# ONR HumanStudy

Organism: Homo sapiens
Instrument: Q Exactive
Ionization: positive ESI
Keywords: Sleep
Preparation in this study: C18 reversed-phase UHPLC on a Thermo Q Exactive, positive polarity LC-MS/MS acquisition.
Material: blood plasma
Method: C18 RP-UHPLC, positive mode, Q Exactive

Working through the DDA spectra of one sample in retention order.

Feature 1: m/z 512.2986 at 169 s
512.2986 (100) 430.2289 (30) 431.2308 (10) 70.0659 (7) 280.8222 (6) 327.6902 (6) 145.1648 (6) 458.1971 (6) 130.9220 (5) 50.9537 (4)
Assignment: No confident match or formula.

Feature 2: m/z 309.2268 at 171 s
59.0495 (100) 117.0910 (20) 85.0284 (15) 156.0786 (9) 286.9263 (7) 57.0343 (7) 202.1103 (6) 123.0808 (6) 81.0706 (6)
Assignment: C15H32O6, [M+H]+: PPG (5) or an isomer (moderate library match). CC(O)COC(C)COC(C)COC(C)COC(C)CO. (Organic oxygen compounds / Organooxygen compounds).
Peak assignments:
- m/z 57.0343 C3H5O+
- m/z 59.0495 C3H7O+
- m/z 117.0910 C6H13O2+

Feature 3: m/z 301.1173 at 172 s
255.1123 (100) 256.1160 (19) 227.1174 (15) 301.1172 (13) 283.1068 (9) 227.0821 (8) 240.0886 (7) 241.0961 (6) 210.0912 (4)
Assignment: The ion is C16H17N2O4+. Confidence 1.00.
Peak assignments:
- m/z 210.0912 C14H12NO+ (C2H5NO3 lost)
- m/z 227.0821 C13H11N2O2+ (C3H6O2 lost)
- m/z 227.1174 C14H15N2O+ (C2H2O3 lost)
- m/z 241.0961 C14H13N2O2+ (C2H4O2 lost)
- m/z 255.1123 C15H15N2O2+ (CH2O2 lost)
- m/z 283.1068 C16H15N2O3+ (H2O lost)
- m/z 301.1172 C16H17N2O4+ precursor

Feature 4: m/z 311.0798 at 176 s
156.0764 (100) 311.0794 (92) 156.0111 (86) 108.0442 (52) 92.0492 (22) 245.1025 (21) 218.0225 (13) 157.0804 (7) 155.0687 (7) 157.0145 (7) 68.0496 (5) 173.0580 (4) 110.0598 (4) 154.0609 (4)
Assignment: Putatively Sulfadimethoxine (C12H14N4O4S, [M+H]+): COc1cc(NS(=O)(=O)c2ccc(N)cc2)nc(OC)n1 Ambiguous: Sulfadoxine (COc1ncnc(NS(=O)(=O)c2ccc(N)cc2)c1OC) fits too. Compound class: Benzene and substituted derivatives.
Peak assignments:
- m/z 68.0496 C4H6N+
- m/z 92.0492 C6H6N+
- m/z 108.0442 C6H6NO+
- m/z 110.0598 C6H8NO+
- m/z 154.0609 C6H8N3O2+
- m/z 156.0111 C6H6NO2S+
- m/z 156.0764 C6H10N3O2+
- m/z 218.0225 C6H8N3O4S+ (C6H7N lost)
- m/z 245.1025 C12H13N4O2+ (H2O2S lost)
- m/z 311.0794 C12H15N4O4S+ precursor

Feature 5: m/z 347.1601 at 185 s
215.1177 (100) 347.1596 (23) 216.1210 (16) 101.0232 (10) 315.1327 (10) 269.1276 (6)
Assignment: C18H23N2O5+; most likely C18H22N2O5 as [M+H]+. No structure assigned. Confidence 0.91.
Peak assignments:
- m/z 101.0232 C4H5O3+
- m/z 215.1177 C13H15N2O+
- m/z 269.1276 C16H17N2O2+ (C2H6O3 lost)
- m/z 315.1327 C17H19N2O4+ (CH4O lost)
- m/z 347.1596 C18H23N2O5+ precursor

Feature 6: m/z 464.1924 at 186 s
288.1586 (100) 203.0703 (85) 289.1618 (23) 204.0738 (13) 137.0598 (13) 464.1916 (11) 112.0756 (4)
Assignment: C23H30NO9+; most likely C23H29NO9 as [M+H]+. No structure assigned. Likely class: Organooxygen compounds. Confidence 0.98.
Peak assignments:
- m/z 112.0756 C6H10NO+
- m/z 137.0598 C8H9O2+
- m/z 203.0703 C12H11O3+
- m/z 288.1586 C17H22NO3+
- m/z 464.1916 C23H30NO9+ precursor
Structure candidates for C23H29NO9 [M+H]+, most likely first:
- COc1cc(C=CC=CC(=O)N2CCCCC2)ccc1OC1OC(C(=O)O)C(O)C(O)C1O (in silico) 0.21
- COc1ccc(C=CC=CC(=O)N2CCCCC2)cc1OC1OC(C(=O)O)C(O)C(O)C1O (in silico) 0.03
- other 0.76

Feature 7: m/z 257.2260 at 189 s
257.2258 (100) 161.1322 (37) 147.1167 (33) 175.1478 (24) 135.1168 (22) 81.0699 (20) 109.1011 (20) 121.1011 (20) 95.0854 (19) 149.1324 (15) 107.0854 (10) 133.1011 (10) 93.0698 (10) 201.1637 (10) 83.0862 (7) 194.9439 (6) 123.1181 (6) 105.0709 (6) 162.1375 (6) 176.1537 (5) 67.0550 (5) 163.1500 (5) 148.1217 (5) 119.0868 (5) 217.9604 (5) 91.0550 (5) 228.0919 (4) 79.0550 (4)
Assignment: The ion is C19H29+. Likely class: Steroids and steroid derivatives. Confidence 1.00.
Peak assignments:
- m/z 67.0550 C5H7+
- m/z 79.0550 C6H7+
- m/z 81.0699 C6H9+
- m/z 83.0862 C6H11+
- m/z 91.0550 C7H7+
- m/z 93.0698 C7H9+
- m/z 95.0854 C7H11+
- m/z 107.0854 C8H11+
- m/z 109.1011 C8H13+
- m/z 121.1011 C9H13+
- m/z 133.1011 C10H13+
- m/z 135.1168 C10H15+
- m/z 147.1167 C11H15+
- m/z 149.1324 C11H17+
- m/z 161.1322 C12H17+ (C7H12 lost)
- m/z 175.1478 C13H19+ (C6H10 lost)
- m/z 201.1637 C15H21+ (C4H8 lost)
- m/z 257.2258 C19H29+ precursor
Structure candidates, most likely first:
- Androstane-3,17-diol, CC12CCC3C(CCC4CC(O)CCC43C)C1CCC2O as [M+H-2H2O]+ 0.08
- CC12CCCC1C1CC=C3CC(O)CCC3(C)C1CC2 as [M+H-H2O]+ 0.08
- CC12CCCC=C1CCC1C2CCC2(C)C(O)CCC12 as [M+H-H2O]+ 0.08
- other 0.76

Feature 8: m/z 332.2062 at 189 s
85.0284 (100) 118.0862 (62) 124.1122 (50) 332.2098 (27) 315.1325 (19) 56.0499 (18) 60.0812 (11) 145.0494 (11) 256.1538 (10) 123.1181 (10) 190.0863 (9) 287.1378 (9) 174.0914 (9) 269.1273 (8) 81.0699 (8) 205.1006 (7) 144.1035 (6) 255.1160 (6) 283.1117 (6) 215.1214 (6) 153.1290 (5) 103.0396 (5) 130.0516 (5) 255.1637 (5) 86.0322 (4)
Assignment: Lipid: CAR 9:1;O2 (C16H29NO6, [M+H]+).
Peak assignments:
- m/z 56.0499 C3H6N+
- m/z 60.0812 C3H10N+
- m/z 81.0699 C6H9+
- m/z 85.0284 C4H5O2+
- m/z 103.0396 C4H7O3+
- m/z 118.0862 C5H12NO2+
- m/z 124.1122 C8H14N+
- m/z 145.0494 C6H9O4+
- m/z 174.0914 C11H12NO+
- m/z 256.1538 C13H22NO4+ (C3H8O2 lost)
- m/z 332.2098 C16H30NO6+ precursor
